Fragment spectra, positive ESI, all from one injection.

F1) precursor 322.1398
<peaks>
mz 146.071 intensity 106 = C8H8N3+
mz 148.086 intensity 60 = C8H10N3+
mz 160.086 intensity 75 = C9H10N3+
mz 202.097 intensity 69 = C11H12N3O+
mz 214.097 intensity 76 = C12H12N3O+
mz 215.106 intensity 181 = C14H15O2+
mz 216.113 intensity 394 = C12H14N3O+
mz 226.098 intensity 67 = C13H12N3O+ loss of C2H8O4
mz 228.113 intensity 60 = C13H14N3O+ loss of C2H6O4
mz 232.108 intensity 641 = C12H14N3O2+ loss of C3H6O3
mz 233.111 intensity 84
mz 240.113 intensity 68 = C14H14N3O+ loss of CH6O4
mz 244.108 intensity 797 = C13H14N3O2+ loss of C2H6O3
mz 245.111 intensity 102
mz 246.121 intensity 58 = C13H16N3O2+ loss of C2H4O3
mz 258.123 intensity 185 = C14H16N3O2+ loss of CH2O2 + H2O
mz 262.119 intensity 999 = C13H16N3O3+ loss of C2H4O2
mz 263.122 intensity 126
mz 268.108 intensity 77 = C15H14N3O2+ loss of 3 H2O
mz 274.119 intensity 81 = C14H16N3O3+ loss of CH4O2
mz 286.118 intensity 219 = C15H16N3O3+ loss of 2 H2O
mz 304.129 intensity 205 = C15H18N3O4+ loss of H2O
</peaks>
C15H20N3O5+; most likely C15H19N3O5 as [M+H]+. No structure assigned. Estimated probability 0.98. Retention 0.6 min.

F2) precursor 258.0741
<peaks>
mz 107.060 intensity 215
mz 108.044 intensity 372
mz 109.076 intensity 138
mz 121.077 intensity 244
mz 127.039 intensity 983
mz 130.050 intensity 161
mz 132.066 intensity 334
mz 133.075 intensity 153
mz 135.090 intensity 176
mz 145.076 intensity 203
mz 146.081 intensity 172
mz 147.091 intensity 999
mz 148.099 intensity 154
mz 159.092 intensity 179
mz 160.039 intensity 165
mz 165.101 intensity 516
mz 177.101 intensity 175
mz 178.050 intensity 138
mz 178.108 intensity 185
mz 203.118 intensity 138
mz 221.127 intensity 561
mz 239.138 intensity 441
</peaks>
Not annotated. Retention 0.6 min.

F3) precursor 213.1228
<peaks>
mz 94.065 intensity 105 = C6H8N+
mz 109.077 intensity 91 = C6H9N2+
mz 110.083 intensity 168
mz 121.068 intensity 165
mz 122.083 intensity 454
mz 123.091 intensity 999 = C7H11N2+ loss of C3H6O3
mz 125.107 intensity 371 = C7H13N2+ loss of C3H4O3
mz 133.076 intensity 130 = C8H9N2+ loss of C2H8O3
mz 134.082 intensity 126 = C5H12NO3+ loss of C5H5N
mz 135.091 intensity 883 = C8H11N2+ loss of C2H6O3
mz 136.097 intensity 107
mz 145.076 intensity 124 = C9H9N2+ loss of CH8O3
mz 147.090 intensity 563 = C9H11N2+ loss of CH6O3
mz 148.095 intensity 184
mz 149.106 intensity 657 = C9H13N2+ loss of CH2O2 + H2O
mz 151.087 intensity 132 = C8H11N2O+ loss of C2H6O2
mz 159.092 intensity 132 = C10H11N2+ loss of 3 H2O
mz 165.101 intensity 160 = C9H13N2O+ loss of CH4O2
mz 170.096 intensity 101
mz 177.101 intensity 464 = C10H13N2O+ loss of 2 H2O
mz 194.046 intensity 105
mz 211.143 intensity 133
</peaks>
C10H17N2O3+; most likely C10H16N2O3 as [M+H]+. No structure assigned. Class: Diazines. Estimated probability 0.96. Retention 0.8 min.
Chance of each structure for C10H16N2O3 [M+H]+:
- 4-(5,6-dimethylpyrazin-2-yl)butane-1,2,3-triol, Cc1ncc(CC(O)C(O)CO)nc1C (0.13)
- Cc1cnc(C)c(CC(O)C(O)CO)n1 (in silico) (0.06)
- Cc1cnc(CC(O)C(O)CO)c(C)n1 (in silico) (0.03)
- not listed (0.78)

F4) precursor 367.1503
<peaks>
mz 118.065 intensity 88 = C8H8N+
mz 130.064 intensity 284 = C9H8N+ indolylmethyl (quinolinium)
mz 132.080 intensity 162 = C9H10N+
mz 144.080 intensity 351 = C10H10N+
mz 146.059 intensity 749 = C9H8NO+
mz 156.080 intensity 246 = C11H10N+
mz 159.092 intensity 62 = C10H11N2+ tryptophan immonium
mz 168.080 intensity 104 = C12H10N+
mz 170.060 intensity 114 = C11H8NO+
mz 172.061 intensity 85 = C7H10NO4+
mz 179.081 intensity 104
mz 183.091 intensity 113 = C12H11N2+
mz 188.070 intensity 999 = C11H10NO2+
mz 189.073 intensity 120
mz 202.084 intensity 64 = C12H12NO2+
mz 218.066 intensity 148 = C8H12NO6+
mz 229.097 intensity 311 = C13H13N2O2+
mz 230.083 intensity 77
mz 258.112 intensity 123 = C15H16NO3+
mz 276.124 intensity 102 = C15H18NO4+ loss of C2H5NO3
mz 303.133 intensity 114 = C16H19N2O4+ loss of CH2O2 + H2O
mz 332.114 intensity 246 = C17H18NO6+ loss of H2O + NH3
</peaks>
Putatively 1-beta-D-Glucopyranosyl-L-tryptophan (C17H22N2O7, [M+H]+): NC(Cc1cn(C2OC(CO)C(O)C(O)C2O)c2ccccc12)C(=O)O. Compound class: Nucleosides, nucleotides, and analogues > Nucleoside and nucleotide analogues. Retention 0.8 min.

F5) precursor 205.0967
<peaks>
mz 91.054 intensity 70 = C7H7+
mz 115.054 intensity 205 = C9H7+ loss of C2H6N2O2
mz 117.058 intensity 149
mz 118.065 intensity 999 = C8H8N+ (piece *c1c[nH]c2ccccc12)
mz 119.068 intensity 72
mz 130.065 intensity 198 = C9H8N+ indolylmethyl (quinolinium)
mz 132.080 intensity 319 = C9H10N+ (piece *Cc1c[nH]c2ccccc12)
mz 142.064 intensity 265 = C10H8N+ loss of CH5NO2
mz 143.072 intensity 539
mz 144.080 intensity 480 = C10H10N+ loss of CH3NO2
mz 146.059 intensity 964 = C9H8NO+ loss of C2H5NO
mz 147.063 intensity 76
mz 159.091 intensity 157 = C10H11N2+ tryptophan immonium
mz 170.060 intensity 186 = C11H8NO+ loss of H2O + NH3
mz 188.070 intensity 141 = C11H10NO2+ loss of NH3
</peaks>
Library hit: Tryptophan; C11H12N2O2; [M+H]+; c1cccc2c(CC(N)C(=O)O)c[nH]c12. (Indoles and derivatives). Retention 0.9 min.

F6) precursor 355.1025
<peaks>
mz 135.044 intensity 219 = C8H7O2+
mz 145.028 intensity 135 = C9H5O2+
mz 163.038 intensity 999 = C9H7O3+
mz 164.042 intensity 84
</peaks>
[M+H]+ of Chlorogenic Acid (C16H18O9); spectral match. O=C(C=Cc1ccc(O)c(O)c1)OC1CC(O)(C(=O)O)CC(O)C1O The isomer Cryptochlorogenic acid (O=C(C=Cc1ccc(O)c(O)c1)OC1C(O)CC(O)(C(=O)O)CC1O) fits about as well. Compound class: Organic oxygen compounds > Organooxygen compounds. Retention 0.9 min.

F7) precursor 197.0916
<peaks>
mz 87.044 intensity 82 = C4H7O2+
mz 94.028 intensity 110 = C5H4NO+
mz 94.064 intensity 63 = C6H8N+
mz 108.080 intensity 86 = C7H10N+ loss of C2H3NO3
mz 111.030 intensity 50
mz 117.057 intensity 60
mz 118.064 intensity 243 = C8H8N+ loss of CH5NO3
mz 122.083 intensity 92
mz 123.091 intensity 155 = C7H11N2+ loss of C2H2O3
mz 124.037 intensity 54
mz 133.074 intensity 87 = C8H9N2+ loss of CH2O2 + H2O
mz 135.092 intensity 111 = C8H11N2+ loss of CH2O3
mz 136.074 intensity 999 = C8H10NO+ loss of CH3NO2
mz 137.078 intensity 68
mz 147.090 intensity 193
mz 149.107 intensity 207
mz 150.099 intensity 53
mz 151.085 intensity 81 = C8H11N2O+ loss of CH2O2
mz 152.070 intensity 61 = C8H10NO2+ loss of CH3NO
mz 154.087 intensity 86 = C8H12NO2+ loss of HNCO
mz 162.054 intensity 231 = C9H8NO2+ loss of H2O + NH3
mz 180.065 intensity 100 = C9H10NO3+ loss of NH3
</peaks>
C9H13N2O3+; most likely C9H12N2O3 as [M+H]+. No structure assigned. Estimated probability 0.86. Retention 1.0 min.

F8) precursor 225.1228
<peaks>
mz 107.060 intensity 45 = C6H7N2+
mz 135.091 intensity 52 = C8H11N2+ loss of C3H6O3
mz 147.091 intensity 63 = C9H11N2+ loss of C2H6O3
mz 161.107 intensity 999 = C10H13N2+ loss of CH2O2 + H2O
mz 162.111 intensity 101
mz 207.113 intensity 305 = C11H15N2O2+ loss of H2O
</peaks>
C11H17N2O3+; most likely C11H16N2O3 as [M+H]+. No structure assigned. Estimated probability 0.98. Retention 1.0 min.

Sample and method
Sample origin: Solanum tuberosum
MS platform: maXis
Preparation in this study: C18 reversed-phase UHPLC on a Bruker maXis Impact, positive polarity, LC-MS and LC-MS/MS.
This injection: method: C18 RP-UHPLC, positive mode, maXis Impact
Dataset: Food potato 2018
